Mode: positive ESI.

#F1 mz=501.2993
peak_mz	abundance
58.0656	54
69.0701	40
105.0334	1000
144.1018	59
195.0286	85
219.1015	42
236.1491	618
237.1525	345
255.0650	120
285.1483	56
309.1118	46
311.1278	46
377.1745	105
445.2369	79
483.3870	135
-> Ion formula C33H41O4+; adduct and structure open. Eluted at 405 s.
Fragment ions: 445.2369: C29H33O4+ | 377.1745: C24H25O4+ | 311.1278: C19H19O4+ | 309.1118: C19H17O4+ | 285.1483: C18H21O3+ | 255.0650: C15H11O4+ | 219.1015: C13H15O3+ | 105.0334: C7H5O+ | 69.0701: C5H9+

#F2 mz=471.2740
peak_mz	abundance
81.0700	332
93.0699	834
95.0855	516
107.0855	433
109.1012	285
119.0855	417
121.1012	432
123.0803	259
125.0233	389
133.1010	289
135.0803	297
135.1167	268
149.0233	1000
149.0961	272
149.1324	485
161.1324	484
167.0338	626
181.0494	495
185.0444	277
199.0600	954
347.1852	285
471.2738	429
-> Best ion formula, uncertain: C28H39O6+. Eluted at 407 s.
Fragment ions: 471.2738: C28H39O6+ (precursor) | 347.1852: C20H27O5+ | 199.0600: C9H11O5+ | 185.0444: C8H9O5+ | 181.0494: C9H9O4+ | 167.0338: C8H7O4+ | 161.1324: C12H17+ | 149.1324: C11H17+ | 149.0961: C10H13O+ | 149.0233: C8H5O3+ | 135.0803: C9H11O+ | 125.0233: C6H5O3+ | 123.0803: C8H11O+ | 119.0855: C9H11+ | 109.1012: C8H13+ | 107.0855: C8H11+ | 95.0855: C7H11+ | 93.0699: C7H9+ | 81.0700: C6H9+

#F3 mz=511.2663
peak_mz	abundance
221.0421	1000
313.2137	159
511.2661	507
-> Ion formula C28H40NaO7+; adduct and structure open. Another ion of the same compound would help confirm this. Eluted at 407 s.
Fragment ions: 511.2661: C28H40NaO7+ (precursor) | 313.2137: C19H30NaO2+ | 221.0421: C9H10NaO5+

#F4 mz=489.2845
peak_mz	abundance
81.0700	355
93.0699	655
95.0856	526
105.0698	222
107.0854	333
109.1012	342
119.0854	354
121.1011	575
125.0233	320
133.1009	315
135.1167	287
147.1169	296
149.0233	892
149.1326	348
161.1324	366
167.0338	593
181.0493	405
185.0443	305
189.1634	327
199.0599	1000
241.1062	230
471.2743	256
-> Ion formula C28H41O7+; adduct and structure open. Eluted at 407 s.
Fragment ions: 471.2743: C28H39O6+ | 241.1062: C12H17O5+ | 199.0599: C9H11O5+ | 189.1634: C14H21+ | 185.0443: C8H9O5+ | 181.0493: C9H9O4+ | 167.0338: C8H7O4+ | 161.1324: C12H17+ | 149.1326: C11H17+ | 149.0233: C8H5O3+ | 147.1169: C11H15+ | 125.0233: C6H5O3+ | 119.0854: C9H11+ | 109.1012: C8H13+ | 107.0854: C8H11+ | 105.0698: C8H9+ | 95.0856: C7H11+ | 93.0699: C7H9+ | 81.0700: C6H9+

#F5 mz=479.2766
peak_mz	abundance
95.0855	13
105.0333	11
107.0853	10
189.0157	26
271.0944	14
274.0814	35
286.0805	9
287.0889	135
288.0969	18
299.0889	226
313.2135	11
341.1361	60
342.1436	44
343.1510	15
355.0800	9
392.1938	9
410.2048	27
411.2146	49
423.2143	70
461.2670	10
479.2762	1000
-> Ion formula C28H40NaO5+; adduct and structure open. Another ion of the same compound would help confirm this. Eluted at 409 s.
Fragment ions: 479.2762: C28H40NaO5+ (precursor) | 461.2670: C28H38NaO4+ | 423.2143: C24H32NaO5+ | 411.2146: C23H32NaO5+ | 343.1510: C18H24NaO5+ | 342.1436: C18H23NaO5+• | 341.1361: C18H22NaO5+ | 313.2135: C19H30NaO2+ | 299.0889: C15H16NaO5+ | 287.0889: C14H16NaO5+ | 274.0814: C13H15NaO5+• | 271.0944: C14H16NaO4+ | 189.0157: C8H6NaO4+ | 107.0853: C8H11+ | 105.0333: C7H5O+ | 95.0855: C7H11+

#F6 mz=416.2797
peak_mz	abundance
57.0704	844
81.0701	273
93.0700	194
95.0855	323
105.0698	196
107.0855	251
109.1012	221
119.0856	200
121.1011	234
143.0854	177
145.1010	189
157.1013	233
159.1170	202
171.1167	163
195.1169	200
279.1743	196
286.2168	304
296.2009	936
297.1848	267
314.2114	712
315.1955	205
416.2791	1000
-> Ion formula C25H38NO4+; adduct and structure open. Eluted at 410 s.
Fragment ions: 416.2791: C25H38NO4+ (precursor) | 315.1955: C20H27O3+ | 314.2114: C20H28NO2+ | 297.1848: C20H25O2+ | 296.2009: C20H26NO+ | 286.2168: C19H28NO+ | 195.1169: C15H15+ | 171.1167: C13H15+ | 157.1013: C12H13+ | 143.0854: C11H11+ | 119.0856: C9H11+ | 109.1012: C8H13+ | 107.0855: C8H11+ | 105.0698: C8H9+ | 95.0855: C7H11+ | 93.0700: C7H9+ | 81.0701: C6H9+ | 57.0704: C4H9+

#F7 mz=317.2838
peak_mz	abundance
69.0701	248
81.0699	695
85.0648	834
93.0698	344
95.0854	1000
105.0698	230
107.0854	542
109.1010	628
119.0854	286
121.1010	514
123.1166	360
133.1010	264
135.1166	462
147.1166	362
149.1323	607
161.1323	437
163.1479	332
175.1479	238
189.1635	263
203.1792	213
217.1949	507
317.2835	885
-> Ion formula C22H37O+; adduct and structure open. Eluted at 410 s.
Fragment ions: 317.2835: C22H37O+ (precursor) | 217.1949: C16H25+ | 203.1792: C15H23+ | 189.1635: C14H21+ | 175.1479: C13H19+ | 163.1479: C12H19+ | 161.1323: C12H17+ | 149.1323: C11H17+ | 147.1166: C11H15+ | 123.1166: C9H15+ | 119.0854: C9H11+ | 109.1010: C8H13+ | 107.0854: C8H11+ | 105.0698: C8H9+ | 95.0854: C7H11+ | 93.0698: C7H9+ | 85.0648: C5H9O+ | 81.0699: C6H9+ | 69.0701: C5H9+

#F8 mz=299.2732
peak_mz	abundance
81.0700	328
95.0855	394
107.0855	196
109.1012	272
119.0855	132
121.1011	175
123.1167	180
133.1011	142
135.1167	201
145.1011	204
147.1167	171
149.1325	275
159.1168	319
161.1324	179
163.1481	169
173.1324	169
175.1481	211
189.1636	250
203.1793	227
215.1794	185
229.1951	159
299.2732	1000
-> Ion formula C22H35+; adduct and structure open. Eluted at 411 s.
Fragment ions: 299.2732: C22H35+ (precursor) | 229.1951: C17H25+ | 215.1794: C16H23+ | 203.1793: C15H23+ | 189.1636: C14H21+ | 175.1481: C13H19+ | 173.1324: C13H17+ | 163.1481: C12H19+ | 161.1324: C12H17+ | 149.1325: C11H17+ | 147.1167: C11H15+ | 123.1167: C9H15+ | 119.0855: C9H11+ | 109.1012: C8H13+ | 107.0855: C8H11+ | 95.0855: C7H11+ | 81.0700: C6H9+

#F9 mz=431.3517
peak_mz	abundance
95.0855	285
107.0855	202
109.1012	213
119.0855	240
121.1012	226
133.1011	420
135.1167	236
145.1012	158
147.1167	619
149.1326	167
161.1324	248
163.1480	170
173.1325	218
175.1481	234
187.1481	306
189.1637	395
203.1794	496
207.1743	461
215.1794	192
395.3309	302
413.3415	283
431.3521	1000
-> Level 3: related to the [M+H-H2O]+ ion of Protopanaxatriol, CC(C)=CCCC(C)(O)C1CCC2(C)C1C(O)CC1C3(C)CCC(O)C(C)(C)C3C(O)CC12C, with -C2H4 (-28.0313 Da). 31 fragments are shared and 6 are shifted. Ion formula C28H47O3+. The formula is firmer than the structure. Eluted at 413 s.
Fragment ions: 431.3521: C28H47O3+ (precursor) | 413.3415: C28H45O2+ | 395.3309: C28H43O+ | 215.1794: C16H23+ | 207.1743: C14H23O+ | 203.1794: C15H23+ | 189.1637: C14H21+ | 187.1481: C14H19+ | 175.1481: C13H19+ | 173.1325: C13H17+ | 163.1480: C12H19+ | 161.1324: C12H17+ | 149.1326: C11H17+ | 147.1167: C11H15+ | 119.0855: C9H11+ | 109.1012: C8H13+ | 107.0855: C8H11+ | 95.0855: C7H11+

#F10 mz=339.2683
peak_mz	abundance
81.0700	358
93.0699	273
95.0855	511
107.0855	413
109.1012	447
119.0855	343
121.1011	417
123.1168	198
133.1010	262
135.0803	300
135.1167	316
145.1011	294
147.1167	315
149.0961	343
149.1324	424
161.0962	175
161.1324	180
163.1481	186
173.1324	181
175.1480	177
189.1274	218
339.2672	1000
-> Ion formula C24H35O+; adduct and structure open. Eluted at 414 s.
Fragment ions: 339.2672: C24H35O+ (precursor) | 189.1274: C13H17O+ | 175.1480: C13H19+ | 173.1324: C13H17+ | 163.1481: C12H19+ | 161.1324: C12H17+ | 161.0962: C11H13O+ | 149.1324: C11H17+ | 149.0961: C10H13O+ | 147.1167: C11H15+ | 135.0803: C9H11O+ | 123.1168: C9H15+ | 119.0855: C9H11+ | 109.1012: C8H13+ | 107.0855: C8H11+ | 95.0855: C7H11+ | 93.0699: C7H9+ | 81.0700: C6H9+

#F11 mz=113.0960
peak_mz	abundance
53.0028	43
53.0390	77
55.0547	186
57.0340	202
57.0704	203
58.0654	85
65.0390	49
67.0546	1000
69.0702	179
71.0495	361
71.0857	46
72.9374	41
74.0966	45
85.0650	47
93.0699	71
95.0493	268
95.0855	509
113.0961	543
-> Ion formula C7H13O+; adduct and structure open. Eluted at 417 s.
Fragment ions: 113.0961: C7H13O+ (precursor) | 95.0855: C7H11+ | 85.0650: C5H9O+ | 71.0857: C5H11+ | 71.0495: C4H7O+ | 69.0702: C5H9+ | 67.0546: C5H7+ | 65.0390: C5H5+ | 57.0704: C4H9+ | 57.0340: C3H5O+ | 55.0547: C4H7+ | 53.0390: C4H5+

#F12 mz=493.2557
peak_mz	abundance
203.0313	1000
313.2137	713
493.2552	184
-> Ion formula C28H38NaO6+; adduct and structure open. Eluted at 417 s.
Fragment ions: 493.2552: C28H38NaO6+ (precursor) | 313.2137: C19H30NaO2+ | 203.0313: C9H8NaO4+

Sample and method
Source given for the study: environmental samples
Mass spectrometer: Q Exactive
Preparation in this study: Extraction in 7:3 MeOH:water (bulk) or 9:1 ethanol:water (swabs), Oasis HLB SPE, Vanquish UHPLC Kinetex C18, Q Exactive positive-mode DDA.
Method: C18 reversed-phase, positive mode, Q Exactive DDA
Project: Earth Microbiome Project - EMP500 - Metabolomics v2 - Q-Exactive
